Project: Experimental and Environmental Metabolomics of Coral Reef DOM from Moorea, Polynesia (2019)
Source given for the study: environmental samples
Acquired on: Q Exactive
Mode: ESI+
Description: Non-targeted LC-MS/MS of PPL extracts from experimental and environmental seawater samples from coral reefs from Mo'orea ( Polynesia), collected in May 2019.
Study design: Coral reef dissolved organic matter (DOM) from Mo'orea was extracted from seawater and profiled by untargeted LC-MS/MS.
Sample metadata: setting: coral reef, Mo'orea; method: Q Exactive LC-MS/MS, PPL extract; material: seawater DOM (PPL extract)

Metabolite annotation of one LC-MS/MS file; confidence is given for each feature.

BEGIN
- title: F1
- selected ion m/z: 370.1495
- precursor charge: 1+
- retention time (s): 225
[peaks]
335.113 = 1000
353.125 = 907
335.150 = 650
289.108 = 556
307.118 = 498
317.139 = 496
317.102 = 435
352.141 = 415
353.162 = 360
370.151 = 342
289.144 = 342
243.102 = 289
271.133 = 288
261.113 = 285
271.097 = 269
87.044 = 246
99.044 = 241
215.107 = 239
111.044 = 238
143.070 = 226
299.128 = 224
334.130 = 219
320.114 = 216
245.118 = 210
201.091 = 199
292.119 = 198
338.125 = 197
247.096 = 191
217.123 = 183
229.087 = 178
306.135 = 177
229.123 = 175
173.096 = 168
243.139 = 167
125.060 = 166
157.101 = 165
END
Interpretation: Ion formula C17H24NO8+; adduct and structure open. Confidence 0.99.
Peaks:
  m/z 370.151 C17H24NO8+ (precursor)
  m/z 352.141 C17H22NO7+ loss of H2O
  m/z 338.125 C16H20NO7+ loss of CH4O
  m/z 335.113 C17H19O7+ loss of H2O + NH3
  m/z 320.114 C16H18NO6+ loss of CH6O2
  m/z 317.102 C17H17O6+ loss of 2 H2O + NH3
  m/z 307.118 C16H19O6+ loss of CH5NO2
  m/z 289.108 C16H17O5+ loss of CH7NO3
  m/z 271.097 C16H15O4+ loss of CH9NO4
  m/z 261.113 C15H17O4+
  m/z 247.096 C14H15O4+
  m/z 245.118 C15H17O3+
  m/z 243.139 C16H19O2+
  m/z 243.102 C15H15O3+
  m/z 229.123 C15H17O2+
  m/z 229.087 C14H13O3+
  m/z 217.123 C14H17O2+
  m/z 215.107 C14H15O2+
  m/z 201.091 C13H13O2+
  m/z 173.096 C12H13O+
  m/z 157.101 C12H13+
  m/z 143.070 C7H11O3+
  m/z 125.060 C7H9O2+
  m/z 111.044 C6H7O2+
  m/z 99.044 C5H7O2+
  m/z 87.044 C4H7O2+

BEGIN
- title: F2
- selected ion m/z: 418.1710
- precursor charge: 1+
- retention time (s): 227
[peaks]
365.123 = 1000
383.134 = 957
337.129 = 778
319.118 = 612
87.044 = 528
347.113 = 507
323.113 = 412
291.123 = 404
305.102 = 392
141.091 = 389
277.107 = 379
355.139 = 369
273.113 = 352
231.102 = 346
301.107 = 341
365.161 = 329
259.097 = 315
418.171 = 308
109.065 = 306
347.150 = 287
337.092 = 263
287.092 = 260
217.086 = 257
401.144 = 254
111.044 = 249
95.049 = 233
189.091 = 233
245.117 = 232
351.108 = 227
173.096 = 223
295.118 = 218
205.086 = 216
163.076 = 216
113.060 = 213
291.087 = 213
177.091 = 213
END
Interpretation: C18H28NO10+; most likely C18H24O10 as [M+NH4]+. No structure assigned. Confidence 0.92.
Peaks:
  m/z 418.171 C18H28NO10+ (precursor)
  m/z 401.144 C18H25O10+ loss of NH3
  m/z 383.134 C18H23O9+ loss of H2O + NH3
  m/z 365.123 C18H21O8+ loss of 2 H2O + NH3
  m/z 355.139 C17H23O8+ loss of CH5NO2
  m/z 351.108 C17H19O8+ loss of CH9NO2
  m/z 347.113 C18H19O7+ loss of H9NO3
  m/z 337.129 C17H21O7+ loss of CH7NO3
  m/z 337.092 C16H17O8+ loss of C2H11NO2
  m/z 323.113 C16H19O7+ loss of C2H9NO3
  m/z 319.118 C17H19O6+ loss of CH9NO4
  m/z 305.102 C16H17O6+
  m/z 301.107 C17H17O5+
  m/z 295.118 C15H19O6+
  m/z 291.123 C16H19O5+
  m/z 291.087 C15H15O6+
  m/z 287.092 C16H15O5+
  m/z 277.107 C15H17O5+
  m/z 273.113 C16H17O4+
  m/z 259.097 C15H15O4+
  m/z 245.117 C15H17O3+
  m/z 217.086 C13H13O3+
  m/z 205.086 C12H13O3+
  m/z 189.091 C12H13O2+
  m/z 177.091 C11H13O2+
  m/z 173.096 C12H13O+
  m/z 163.076 C10H11O2+
  m/z 141.091 C8H13O2+
  m/z 113.060 C6H9O2+
  m/z 111.044 C6H7O2+
  m/z 109.065 C7H9O+
  m/z 95.049 C6H7O+
  m/z 87.044 C4H7O2+

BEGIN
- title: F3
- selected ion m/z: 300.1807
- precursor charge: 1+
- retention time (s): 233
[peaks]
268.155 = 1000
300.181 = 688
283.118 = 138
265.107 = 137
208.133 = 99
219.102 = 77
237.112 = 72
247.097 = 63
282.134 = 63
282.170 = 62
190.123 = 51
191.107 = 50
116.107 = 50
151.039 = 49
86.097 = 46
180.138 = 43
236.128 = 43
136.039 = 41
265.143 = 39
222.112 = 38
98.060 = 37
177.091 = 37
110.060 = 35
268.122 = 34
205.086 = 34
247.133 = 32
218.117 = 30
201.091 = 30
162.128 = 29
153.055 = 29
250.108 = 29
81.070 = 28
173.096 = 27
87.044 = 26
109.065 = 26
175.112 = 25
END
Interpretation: Ion formula C15H26NO5+; adduct and structure open. Confidence 1.00.
Peaks:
  m/z 300.181 C15H26NO5+ (precursor)
  m/z 282.170 C15H24NO4+ loss of H2O
  m/z 268.155 C14H22NO4+ loss of CH4O
  m/z 237.112 C13H17O4+ loss of C2H9NO
  m/z 236.128 C13H18NO3+ loss of C2H8O2
  m/z 219.102 C13H15O3+ loss of C2H11NO2
  m/z 208.133 C12H18NO2+ loss of C3H8O3
  m/z 191.107 C12H15O2+
  m/z 190.123 C12H16NO+
  m/z 180.138 C11H18NO+
  m/z 151.039 C8H7O3+
  m/z 136.039 C7H6NO2+
  m/z 116.107 C6H14NO+
  m/z 86.097 C5H12N+

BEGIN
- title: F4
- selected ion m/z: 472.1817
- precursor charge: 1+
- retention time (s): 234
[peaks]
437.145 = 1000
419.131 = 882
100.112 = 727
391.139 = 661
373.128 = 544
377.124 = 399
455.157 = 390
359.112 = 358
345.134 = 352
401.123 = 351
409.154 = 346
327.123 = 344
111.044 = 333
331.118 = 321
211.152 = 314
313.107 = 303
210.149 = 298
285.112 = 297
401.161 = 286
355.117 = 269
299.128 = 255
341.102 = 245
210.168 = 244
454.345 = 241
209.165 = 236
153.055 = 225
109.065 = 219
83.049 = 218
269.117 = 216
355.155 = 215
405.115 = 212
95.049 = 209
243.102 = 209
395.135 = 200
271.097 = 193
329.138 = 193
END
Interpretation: Ion formula C21H30NO11+; adduct and structure open. Confidence 0.99.
Peaks:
  m/z 437.145 C21H25O10+ loss of H2O + NH3
  m/z 401.123 C21H21O8+ loss of H9NO3
  m/z 395.135 C19H23O9+ loss of C2H7NO2
  m/z 391.139 C20H23O8+ loss of CH7NO3
  m/z 377.124 C19H21O8+ loss of C2H9NO3
  m/z 373.128 C20H21O7+ loss of CH9NO4
  m/z 359.112 C19H19O7+
  m/z 355.117 C20H19O6+
  m/z 345.134 C19H21O6+
  m/z 341.102 C19H17O6+
  m/z 331.118 C18H19O6+
  m/z 329.138 C19H21O5+
  m/z 327.123 C19H19O5+
  m/z 313.107 C18H17O5+
  m/z 299.128 C18H19O4+
  m/z 243.102 C15H15O3+
  m/z 210.149 C12H20NO2+
  m/z 153.055 C8H9O3+
  m/z 111.044 C6H7O2+
  m/z 109.065 C7H9O+
  m/z 95.049 C6H7O+
  m/z 83.049 C5H7O+

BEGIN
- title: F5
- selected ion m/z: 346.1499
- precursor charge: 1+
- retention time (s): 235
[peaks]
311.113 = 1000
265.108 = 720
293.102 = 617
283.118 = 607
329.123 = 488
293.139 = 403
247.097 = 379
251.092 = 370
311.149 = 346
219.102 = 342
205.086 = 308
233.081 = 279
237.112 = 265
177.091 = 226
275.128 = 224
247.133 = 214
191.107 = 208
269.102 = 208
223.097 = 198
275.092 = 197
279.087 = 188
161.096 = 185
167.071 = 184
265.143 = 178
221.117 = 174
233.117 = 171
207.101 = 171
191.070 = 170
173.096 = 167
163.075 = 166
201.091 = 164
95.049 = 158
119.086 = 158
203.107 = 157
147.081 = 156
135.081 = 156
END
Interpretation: C15H24NO8+; most likely C15H20O8 as [M+NH4]+. No structure assigned. Confidence 0.98.
Peaks:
  m/z 329.123 C15H21O8+ loss of NH3
  m/z 311.113 C15H19O7+ loss of H2O + NH3
  m/z 293.102 C15H17O6+ loss of 2 H2O + NH3
  m/z 283.118 C14H19O6+ loss of CH5NO2
  m/z 279.087 C14H15O6+ loss of CH9NO2
  m/z 275.092 C15H15O5+ loss of H9NO3
  m/z 269.102 C13H17O6+ loss of C2H7NO2
  m/z 265.108 C14H17O5+ loss of CH7NO3
  m/z 251.092 C13H15O5+ loss of C2H9NO3
  m/z 247.097 C14H15O4+ loss of CH9NO4
  m/z 237.112 C13H17O4+
  m/z 233.117 C14H17O3+
  m/z 233.081 C13H13O4+
  m/z 223.097 C12H15O4+
  m/z 221.117 C13H17O3+
  m/z 219.102 C13H15O3+
  m/z 207.101 C12H15O3+
  m/z 205.086 C12H13O3+
  m/z 203.107 C13H15O2+
  m/z 201.091 C13H13O2+
  m/z 191.107 C12H15O2+
  m/z 177.091 C11H13O2+
  m/z 173.096 C12H13O+
  m/z 167.071 C9H11O3+
  m/z 163.075 C10H11O2+
  m/z 161.096 C11H13O+
  m/z 147.081 C10H11O+
  m/z 135.081 C9H11O+
  m/z 119.086 C9H11+
  m/z 95.049 C6H7O+

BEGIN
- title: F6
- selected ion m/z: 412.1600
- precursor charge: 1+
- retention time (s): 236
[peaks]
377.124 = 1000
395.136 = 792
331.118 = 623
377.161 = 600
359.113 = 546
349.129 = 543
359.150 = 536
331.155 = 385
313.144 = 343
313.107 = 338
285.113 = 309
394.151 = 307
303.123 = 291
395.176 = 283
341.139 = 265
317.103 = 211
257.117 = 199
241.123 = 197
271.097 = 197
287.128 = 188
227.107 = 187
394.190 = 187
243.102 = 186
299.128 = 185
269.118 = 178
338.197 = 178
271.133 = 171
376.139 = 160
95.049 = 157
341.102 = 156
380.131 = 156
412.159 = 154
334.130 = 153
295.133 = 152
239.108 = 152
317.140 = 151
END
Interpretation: Ion formula C19H26NO9+; adduct and structure open. Confidence 0.99.
Peaks:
  m/z 412.159 C19H26NO9+ (precursor)
  m/z 394.151 C19H24NO8+ loss of H2O
  m/z 377.124 C19H21O8+ loss of H2O + NH3
  m/z 376.139 C19H22NO7+ loss of 2 H2O
  m/z 359.113 C19H19O7+ loss of 2 H2O + NH3
  m/z 349.129 C18H21O7+ loss of CH5NO2
  m/z 341.102 C19H17O6+ loss of H9NO3
  m/z 331.118 C18H19O6+ loss of CH7NO3
  m/z 317.140 C18H21O5+ loss of CH5NO4
  m/z 317.103 C17H17O6+ loss of C2H9NO3
  m/z 313.107 C18H17O5+ loss of CH9NO4
  m/z 303.123 C17H19O5+
  m/z 299.128 C18H19O4+
  m/z 287.128 C17H19O4+
  m/z 285.113 C17H17O4+
  m/z 271.133 C17H19O3+
  m/z 271.097 C16H15O4+
  m/z 269.118 C17H17O3+
  m/z 257.117 C16H17O3+
  m/z 243.102 C15H15O3+
  m/z 241.123 C16H17O2+
  m/z 239.108 C16H15O2+
  m/z 227.107 C15H15O2+
  m/z 95.049 C6H7O+

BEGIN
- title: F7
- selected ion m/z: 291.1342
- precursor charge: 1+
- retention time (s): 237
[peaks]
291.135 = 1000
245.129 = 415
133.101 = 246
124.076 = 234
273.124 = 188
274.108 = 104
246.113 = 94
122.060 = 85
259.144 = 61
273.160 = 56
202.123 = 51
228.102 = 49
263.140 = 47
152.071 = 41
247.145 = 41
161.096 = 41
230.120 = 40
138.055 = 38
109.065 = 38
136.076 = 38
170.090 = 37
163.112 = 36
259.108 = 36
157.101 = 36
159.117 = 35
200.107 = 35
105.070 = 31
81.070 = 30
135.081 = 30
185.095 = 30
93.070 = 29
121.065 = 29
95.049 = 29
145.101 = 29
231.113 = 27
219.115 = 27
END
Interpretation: Ion formula C15H19N2O4+; adduct and structure open. Confidence 0.99.
Peaks:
  m/z 291.135 C15H19N2O4+ (precursor)
  m/z 274.108 C15H16NO4+ loss of NH3
  m/z 273.124 C15H17N2O3+ loss of H2O
  m/z 263.140 C14H19N2O3+ loss of CO
  m/z 259.108 C14H15N2O3+ loss of CH4O
  m/z 247.145 C14H19N2O2+ loss of CO2
  m/z 246.113 C14H16NO3+ loss of CH3NO
  m/z 245.129 C14H17N2O2+ loss of CH2O2
  m/z 231.113 C13H15N2O2+ loss of C2H4O2
  m/z 228.102 C14H14NO2+ loss of CH5NO2
  m/z 202.123 C13H16NO+ loss of C2H3NO3
  m/z 200.107 C13H14NO+ loss of C2H5NO3
  m/z 163.112 C11H15O+
  m/z 161.096 C11H13O+
  m/z 159.117 C12H15+
  m/z 157.101 C12H13+
  m/z 152.071 C8H10NO2+
  m/z 138.055 C7H8NO2+
  m/z 136.076 C8H10NO+
  m/z 135.081 C9H11O+
  m/z 124.076 C7H10NO+
  m/z 122.060 C7H8NO+
  m/z 121.065 C8H9O+
  m/z 109.065 C7H9O+
  m/z 105.070 C8H9+
  m/z 95.049 C6H7O+
  m/z 93.070 C7H9+
  m/z 81.070 C6H9+

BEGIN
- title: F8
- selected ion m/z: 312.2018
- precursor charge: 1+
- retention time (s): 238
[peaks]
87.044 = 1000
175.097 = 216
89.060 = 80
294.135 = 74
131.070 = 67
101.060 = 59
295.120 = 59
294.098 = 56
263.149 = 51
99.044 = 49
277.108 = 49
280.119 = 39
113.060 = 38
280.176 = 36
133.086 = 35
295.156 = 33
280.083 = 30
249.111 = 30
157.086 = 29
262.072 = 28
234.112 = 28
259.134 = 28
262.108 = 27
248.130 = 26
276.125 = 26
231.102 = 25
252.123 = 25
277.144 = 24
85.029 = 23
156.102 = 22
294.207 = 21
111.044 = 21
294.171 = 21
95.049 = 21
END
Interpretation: C13H30NO7+; most likely C13H26O7 as [M+NH4]+. No structure assigned. Confidence 0.93.
Structure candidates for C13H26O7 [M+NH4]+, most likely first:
  COCCOCCOCCOCCOCCOC(C)=O: 0.18
  2-methoxy-1,4,7,10,13,16-hexaoxacyclooctadecane, COC1COCCOCCOCCOCCOCCO1: 0.07
  COCCOCCOCCOCCOCCOCC=O: 0.03
  not listed: 0.72
Peaks:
  m/z 263.149 C12H23O6+ loss of CH7NO
  m/z 131.070 C6H11O3+
  m/z 101.060 C5H9O2+
  m/z 99.044 C5H7O2+
  m/z 89.060 C4H9O2+
  m/z 87.044 C4H7O2+

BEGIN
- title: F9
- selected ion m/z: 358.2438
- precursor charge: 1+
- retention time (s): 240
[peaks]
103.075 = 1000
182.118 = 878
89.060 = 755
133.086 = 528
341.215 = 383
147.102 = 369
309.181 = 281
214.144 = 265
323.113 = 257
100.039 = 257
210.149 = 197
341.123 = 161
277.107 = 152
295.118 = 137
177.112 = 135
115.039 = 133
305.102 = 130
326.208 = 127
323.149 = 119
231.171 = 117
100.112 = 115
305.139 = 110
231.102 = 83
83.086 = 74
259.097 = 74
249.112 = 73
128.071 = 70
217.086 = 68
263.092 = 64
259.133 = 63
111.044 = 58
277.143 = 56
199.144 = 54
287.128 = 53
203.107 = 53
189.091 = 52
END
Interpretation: Ion formula C15H36NO8+; adduct and structure open. Confidence 1.00.
Peaks:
  m/z 210.149 C12H20NO2+
  m/z 189.091 C12H13O2+
  m/z 182.118 C10H16NO2+
  m/z 177.112 C8H17O4+
  m/z 147.102 C7H15O3+
  m/z 115.039 C5H7O3+
  m/z 111.044 C6H7O2+
  m/z 103.075 C5H11O2+
  m/z 89.060 C4H9O2+
  m/z 83.086 C6H11+

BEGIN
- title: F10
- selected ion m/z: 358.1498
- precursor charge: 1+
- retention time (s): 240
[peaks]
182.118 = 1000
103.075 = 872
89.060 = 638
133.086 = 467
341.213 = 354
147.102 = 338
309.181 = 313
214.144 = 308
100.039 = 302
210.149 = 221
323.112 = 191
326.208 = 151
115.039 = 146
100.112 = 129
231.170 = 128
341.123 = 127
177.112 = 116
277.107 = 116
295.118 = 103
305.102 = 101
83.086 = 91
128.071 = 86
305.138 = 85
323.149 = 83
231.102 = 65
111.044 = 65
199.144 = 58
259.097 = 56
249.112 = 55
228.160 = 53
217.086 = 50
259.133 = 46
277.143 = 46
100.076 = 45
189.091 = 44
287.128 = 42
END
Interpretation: Ion formula C16H24NO8+; adduct and structure open. Confidence 1.00.
Peaks:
  m/z 341.123 C16H21O8+ loss of NH3
  m/z 323.112 C16H19O7+ loss of H2O + NH3
  m/z 305.102 C16H17O6+ loss of 2 H2O + NH3
  m/z 295.118 C15H19O6+ loss of CH5NO2
  m/z 277.107 C15H17O5+ loss of CH7NO3
  m/z 259.097 C15H15O4+ loss of CH9NO4
  m/z 249.112 C14H17O4+
  m/z 231.102 C14H15O3+
  m/z 228.160 C12H22NO3+
  m/z 217.086 C13H13O3+
  m/z 214.144 C11H20NO3+
  m/z 210.149 C12H20NO2+
  m/z 189.091 C12H13O2+
  m/z 182.118 C10H16NO2+
  m/z 177.112 C8H17O4+
  m/z 147.102 C7H15O3+
  m/z 115.039 C5H7O3+
  m/z 111.044 C6H7O2+
  m/z 103.075 C5H11O2+
  m/z 89.060 C4H9O2+
  m/z 83.086 C6H11+

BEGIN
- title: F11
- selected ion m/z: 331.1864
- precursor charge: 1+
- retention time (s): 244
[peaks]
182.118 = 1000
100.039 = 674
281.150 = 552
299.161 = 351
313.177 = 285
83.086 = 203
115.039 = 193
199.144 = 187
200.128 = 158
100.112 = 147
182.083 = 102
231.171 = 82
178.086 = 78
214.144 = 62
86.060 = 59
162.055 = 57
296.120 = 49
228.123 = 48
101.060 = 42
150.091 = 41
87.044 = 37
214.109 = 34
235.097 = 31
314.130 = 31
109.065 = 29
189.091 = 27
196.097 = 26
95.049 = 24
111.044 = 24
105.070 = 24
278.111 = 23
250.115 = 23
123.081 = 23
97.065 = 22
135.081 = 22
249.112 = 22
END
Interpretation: C15H27N2O6+; most likely C15H26N2O6 as [M+H]+. No structure assigned. Confidence 0.99.
Peaks:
  m/z 313.177 C15H25N2O5+ loss of H2O
  m/z 299.161 C14H23N2O5+ loss of CH4O
  m/z 281.150 C14H21N2O4+ loss of CH6O2
  m/z 231.171 C11H23N2O3+
  m/z 228.123 C11H18NO4+
  m/z 214.144 C11H20NO3+
  m/z 200.128 C10H18NO3+
  m/z 199.144 C10H19N2O2+
  m/z 182.118 C10H16NO2+
  m/z 178.086 C10H12NO2+
  m/z 162.055 C9H8NO2+
  m/z 150.091 C9H12NO+
  m/z 115.039 C5H7O3+
  m/z 101.060 C5H9O2+
  m/z 100.112 C6H14N+
  m/z 100.039 C4H6NO2+
  m/z 86.060 C4H8NO+
  m/z 83.086 C6H11+

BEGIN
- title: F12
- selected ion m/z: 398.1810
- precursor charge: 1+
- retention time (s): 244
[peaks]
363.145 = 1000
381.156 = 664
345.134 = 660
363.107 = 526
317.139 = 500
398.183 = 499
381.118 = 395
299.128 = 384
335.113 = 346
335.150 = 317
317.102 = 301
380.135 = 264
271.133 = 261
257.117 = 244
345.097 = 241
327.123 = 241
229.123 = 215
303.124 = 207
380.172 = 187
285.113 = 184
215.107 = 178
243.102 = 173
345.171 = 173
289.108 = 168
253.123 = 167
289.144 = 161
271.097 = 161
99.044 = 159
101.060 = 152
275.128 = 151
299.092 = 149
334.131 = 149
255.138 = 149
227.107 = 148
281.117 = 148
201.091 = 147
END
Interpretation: C19H28NO8+; most likely C19H24O8 as [M+NH4]+. No structure assigned. Confidence 0.98.
Peaks:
  m/z 398.183 C19H28NO8+ (precursor)
  m/z 363.145 C19H23O7+ loss of H2O + NH3
  m/z 345.134 C19H21O6+ loss of 2 H2O + NH3
  m/z 335.150 C18H23O6+ loss of CH5NO2
  m/z 335.113 C17H19O7+ loss of C2H9NO
  m/z 327.123 C19H19O5+ loss of H9NO3
  m/z 317.139 C18H21O5+ loss of CH7NO3
  m/z 317.102 C17H17O6+ loss of C2H11NO2
  m/z 303.124 C17H19O5+ loss of C2H9NO3
  m/z 299.128 C18H19O4+ loss of CH9NO4
  m/z 299.092 C17H15O5+ loss of C2H13NO3
  m/z 289.144 C17H21O4+
  m/z 289.108 C16H17O5+
  m/z 285.113 C17H17O4+
  m/z 281.117 C18H17O3+
  m/z 275.128 C16H19O4+
  m/z 271.133 C17H19O3+
  m/z 271.097 C16H15O4+
  m/z 257.117 C16H17O3+
  m/z 255.138 C17H19O2+
  m/z 253.123 C17H17O2+
  m/z 229.123 C15H17O2+
  m/z 215.107 C14H15O2+
  m/z 201.091 C13H13O2+
  m/z 101.060 C5H9O2+
  m/z 99.044 C5H7O2+

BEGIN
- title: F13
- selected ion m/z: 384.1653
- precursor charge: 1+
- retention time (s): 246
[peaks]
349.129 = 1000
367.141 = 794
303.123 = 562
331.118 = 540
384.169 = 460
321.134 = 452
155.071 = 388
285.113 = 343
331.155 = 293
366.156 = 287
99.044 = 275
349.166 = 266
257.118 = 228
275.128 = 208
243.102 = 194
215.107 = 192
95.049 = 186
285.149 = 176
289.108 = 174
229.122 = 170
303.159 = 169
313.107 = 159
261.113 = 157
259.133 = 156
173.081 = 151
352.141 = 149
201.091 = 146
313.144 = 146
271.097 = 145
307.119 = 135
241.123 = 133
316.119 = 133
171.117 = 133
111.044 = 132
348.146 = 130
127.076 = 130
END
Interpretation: Ion formula C18H26NO8+; adduct and structure open. Confidence 1.00.
Peaks:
  m/z 384.169 C18H26NO8+ (precursor)
  m/z 366.156 C18H24NO7+ loss of H2O
  m/z 352.141 C17H22NO7+ loss of CH4O
  m/z 349.129 C18H21O7+ loss of H2O + NH3
  m/z 331.118 C18H19O6+ loss of 2 H2O + NH3
  m/z 321.134 C17H21O6+ loss of CH5NO2
  m/z 316.119 C17H18NO5+ loss of CH8O3
  m/z 313.107 C18H17O5+ loss of H9NO3
  m/z 307.119 C16H19O6+ loss of C2H7NO2
  m/z 303.123 C17H19O5+ loss of CH7NO3
  m/z 289.108 C16H17O5+ loss of C2H9NO3
  m/z 285.113 C17H17O4+ loss of CH9NO4
  m/z 275.128 C16H19O4+
  m/z 271.097 C16H15O4+
  m/z 261.113 C15H17O4+
  m/z 259.133 C16H19O3+
  m/z 257.118 C16H17O3+
  m/z 243.102 C15H15O3+
  m/z 241.123 C16H17O2+
  m/z 229.122 C15H17O2+
  m/z 215.107 C14H15O2+
  m/z 201.091 C13H13O2+
  m/z 173.081 C8H13O4+
  m/z 171.117 C13H15+
  m/z 155.071 C8H11O3+
  m/z 127.076 C7H11O2+
  m/z 111.044 C6H7O2+
  m/z 99.044 C5H7O2+
  m/z 95.049 C6H7O+

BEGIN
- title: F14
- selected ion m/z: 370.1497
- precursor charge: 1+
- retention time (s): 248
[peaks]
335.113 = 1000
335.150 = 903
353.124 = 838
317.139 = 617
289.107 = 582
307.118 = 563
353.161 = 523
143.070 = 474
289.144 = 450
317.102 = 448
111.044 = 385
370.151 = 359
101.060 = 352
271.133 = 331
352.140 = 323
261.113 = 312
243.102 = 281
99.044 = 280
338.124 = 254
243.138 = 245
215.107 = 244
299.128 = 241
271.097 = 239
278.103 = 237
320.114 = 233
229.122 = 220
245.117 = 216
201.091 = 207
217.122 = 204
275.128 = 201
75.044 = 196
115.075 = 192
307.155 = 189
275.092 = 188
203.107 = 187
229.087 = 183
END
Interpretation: Ion formula C17H24NO8+; adduct and structure open. Confidence 0.99.
Peaks:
  m/z 370.151 C17H24NO8+ (precursor)
  m/z 353.124 C17H21O8+ loss of NH3
  m/z 352.140 C17H22NO7+ loss of H2O
  m/z 338.124 C16H20NO7+ loss of CH4O
  m/z 335.113 C17H19O7+ loss of H2O + NH3
  m/z 320.114 C16H18NO6+ loss of CH6O2
  m/z 317.102 C17H17O6+ loss of 2 H2O + NH3
  m/z 307.118 C16H19O6+ loss of CH5NO2
  m/z 289.107 C16H17O5+ loss of CH7NO3
  m/z 278.103 C14H16NO5+ loss of C3H8O3
  m/z 275.128 C16H19O4+ loss of CH5NO4
  m/z 275.092 C15H15O5+ loss of C2H9NO3
  m/z 271.097 C16H15O4+ loss of CH9NO4
  m/z 261.113 C15H17O4+
  m/z 245.117 C15H17O3+
  m/z 243.138 C16H19O2+
  m/z 243.102 C15H15O3+
  m/z 229.122 C15H17O2+
  m/z 229.087 C14H13O3+
  m/z 217.122 C14H17O2+
  m/z 215.107 C14H15O2+
  m/z 203.107 C13H15O2+
  m/z 201.091 C13H13O2+
  m/z 143.070 C7H11O3+
  m/z 115.075 C6H11O2+
  m/z 111.044 C6H7O2+
  m/z 101.060 C5H9O2+
  m/z 99.044 C5H7O2+
  m/z 75.044 C3H7O2+

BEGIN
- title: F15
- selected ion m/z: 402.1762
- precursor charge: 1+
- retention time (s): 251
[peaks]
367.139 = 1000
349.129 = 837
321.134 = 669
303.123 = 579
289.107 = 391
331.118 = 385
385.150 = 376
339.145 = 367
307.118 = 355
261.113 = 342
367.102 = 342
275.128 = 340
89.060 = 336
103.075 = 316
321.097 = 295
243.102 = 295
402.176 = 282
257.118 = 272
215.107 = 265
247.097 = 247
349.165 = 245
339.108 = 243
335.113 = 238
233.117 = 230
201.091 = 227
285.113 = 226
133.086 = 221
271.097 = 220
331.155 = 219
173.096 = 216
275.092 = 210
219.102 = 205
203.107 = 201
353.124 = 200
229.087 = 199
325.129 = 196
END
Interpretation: C18H28NO9+; most likely C18H24O9 as [M+NH4]+. No structure assigned. Confidence 0.99.
Peaks:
  m/z 402.176 C18H28NO9+ (precursor)
  m/z 385.150 C18H25O9+ loss of NH3
  m/z 367.139 C18H23O8+ loss of H2O + NH3
  m/z 353.124 C17H21O8+ loss of CH7NO
  m/z 349.129 C18H21O7+ loss of 2 H2O + NH3
  m/z 339.145 C17H23O7+ loss of CH5NO2
  m/z 339.108 C16H19O8+ loss of C2H9NO
  m/z 335.113 C17H19O7+ loss of CH9NO2
  m/z 331.118 C18H19O6+ loss of H9NO3
  m/z 325.129 C16H21O7+ loss of C2H7NO2
  m/z 321.134 C17H21O6+ loss of CH7NO3
  m/z 321.097 C16H17O7+ loss of C2H11NO2
  m/z 307.118 C16H19O6+ loss of C2H9NO3
  m/z 303.123 C17H19O5+ loss of CH9NO4
  m/z 289.107 C16H17O5+
  m/z 285.113 C17H17O4+
  m/z 275.128 C16H19O4+
  m/z 275.092 C15H15O5+
  m/z 271.097 C16H15O4+
  m/z 261.113 C15H17O4+
  m/z 257.118 C16H17O3+
  m/z 243.102 C15H15O3+
  m/z 233.117 C14H17O3+
  m/z 219.102 C13H15O3+
  m/z 215.107 C14H15O2+
  m/z 203.107 C13H15O2+
  m/z 201.091 C13H13O2+
  m/z 173.096 C12H13O+
  m/z 103.075 C5H11O2+
  m/z 89.060 C4H9O2+

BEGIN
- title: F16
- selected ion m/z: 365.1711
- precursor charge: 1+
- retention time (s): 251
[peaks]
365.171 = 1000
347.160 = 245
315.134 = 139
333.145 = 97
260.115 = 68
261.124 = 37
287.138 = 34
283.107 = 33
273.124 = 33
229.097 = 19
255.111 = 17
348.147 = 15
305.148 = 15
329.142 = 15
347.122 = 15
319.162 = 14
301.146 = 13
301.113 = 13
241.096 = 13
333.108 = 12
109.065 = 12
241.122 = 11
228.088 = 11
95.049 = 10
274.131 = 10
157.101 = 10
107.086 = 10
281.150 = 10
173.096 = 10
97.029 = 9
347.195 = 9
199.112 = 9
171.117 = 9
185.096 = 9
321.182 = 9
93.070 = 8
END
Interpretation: C18H25N2O6+; most likely C18H24N2O6 as [M+H]+. No structure assigned. Confidence 0.85.
Peaks:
  m/z 365.171 C18H25N2O6+ (precursor)
  m/z 347.160 C18H23N2O5+ loss of H2O
  m/z 333.145 C17H21N2O5+ loss of CH4O
  m/z 315.134 C17H19N2O4+ loss of CH6O2
  m/z 273.124 C15H17N2O3+ loss of C3H8O3
  m/z 261.124 C14H17N2O3+
  m/z 260.115 C14H16N2O3+•
  m/z 241.122 C16H17O2+
  m/z 229.097 C13H13N2O2+
  m/z 157.101 C12H13+
  m/z 109.065 C7H9O+
  m/z 95.049 C6H7O+

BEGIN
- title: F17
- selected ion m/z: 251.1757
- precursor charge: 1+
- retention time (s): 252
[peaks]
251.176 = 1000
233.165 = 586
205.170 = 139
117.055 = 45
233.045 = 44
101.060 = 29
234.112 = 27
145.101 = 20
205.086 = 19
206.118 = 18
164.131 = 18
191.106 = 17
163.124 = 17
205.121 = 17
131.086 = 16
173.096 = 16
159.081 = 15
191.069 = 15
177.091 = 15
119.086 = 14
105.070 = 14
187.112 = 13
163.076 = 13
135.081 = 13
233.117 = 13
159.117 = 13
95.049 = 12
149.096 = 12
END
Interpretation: C14H23N2O2+; most likely C14H22N2O2 as [M+H]+. No structure assigned. Confidence 0.93.
Peaks:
  m/z 251.176 C14H23N2O2+ (precursor)
  m/z 233.165 C14H21N2O+ loss of H2O
  m/z 205.170 C13H21N2+ loss of CH2O2
  m/z 101.060 C5H9O2+

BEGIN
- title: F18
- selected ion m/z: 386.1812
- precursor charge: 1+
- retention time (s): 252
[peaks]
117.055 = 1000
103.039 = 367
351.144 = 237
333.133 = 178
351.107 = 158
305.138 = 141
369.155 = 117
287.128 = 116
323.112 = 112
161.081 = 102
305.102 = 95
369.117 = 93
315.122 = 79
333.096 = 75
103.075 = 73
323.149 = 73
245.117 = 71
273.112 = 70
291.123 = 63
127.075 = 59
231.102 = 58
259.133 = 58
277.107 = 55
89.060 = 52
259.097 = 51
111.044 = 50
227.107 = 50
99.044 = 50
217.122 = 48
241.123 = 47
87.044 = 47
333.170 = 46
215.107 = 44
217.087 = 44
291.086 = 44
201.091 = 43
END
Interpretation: C18H28NO8+; most likely C18H24O8 as [M+NH4]+. No structure assigned. Confidence 0.99.
Peaks:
  m/z 369.155 C18H25O8+ loss of NH3
  m/z 351.144 C18H23O7+ loss of H2O + NH3
  m/z 333.133 C18H21O6+ loss of 2 H2O + NH3
  m/z 323.149 C17H23O6+ loss of CH5NO2
  m/z 323.112 C16H19O7+ loss of C2H9NO
  m/z 315.122 C18H19O5+ loss of H9NO3
  m/z 305.138 C17H21O5+ loss of CH7NO3
  m/z 305.102 C16H17O6+ loss of C2H11NO2
  m/z 291.123 C16H19O5+ loss of C2H9NO3
  m/z 291.086 C15H15O6+ loss of C3H13NO2
  m/z 287.128 C17H19O4+ loss of CH9NO4
  m/z 277.107 C15H17O5+
  m/z 273.112 C16H17O4+
  m/z 259.133 C16H19O3+
  m/z 259.097 C15H15O4+
  m/z 245.117 C15H17O3+
  m/z 241.123 C16H17O2+
  m/z 227.107 C15H15O2+
  m/z 217.122 C14H17O2+
  m/z 201.091 C13H13O2+
  m/z 161.081 C7H13O4+
  m/z 127.075 C7H11O2+
  m/z 117.055 C5H9O3+
  m/z 111.044 C6H7O2+
  m/z 103.075 C5H11O2+
  m/z 103.039 C4H7O3+
  m/z 99.044 C5H7O2+
  m/z 89.060 C4H9O2+
  m/z 87.044 C4H7O2+
